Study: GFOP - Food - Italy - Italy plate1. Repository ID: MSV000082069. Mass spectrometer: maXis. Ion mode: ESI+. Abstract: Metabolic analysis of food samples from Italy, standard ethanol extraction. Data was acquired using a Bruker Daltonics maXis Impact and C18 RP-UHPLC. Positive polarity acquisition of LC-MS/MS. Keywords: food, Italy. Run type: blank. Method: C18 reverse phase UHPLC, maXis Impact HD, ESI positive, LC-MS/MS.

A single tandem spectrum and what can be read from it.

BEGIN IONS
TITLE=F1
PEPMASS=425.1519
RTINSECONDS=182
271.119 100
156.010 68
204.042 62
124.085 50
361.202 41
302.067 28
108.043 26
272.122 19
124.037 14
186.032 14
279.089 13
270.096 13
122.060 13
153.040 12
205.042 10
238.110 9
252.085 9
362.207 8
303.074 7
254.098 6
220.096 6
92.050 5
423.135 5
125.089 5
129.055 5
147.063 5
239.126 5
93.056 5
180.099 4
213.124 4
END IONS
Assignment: No confident match or formula.
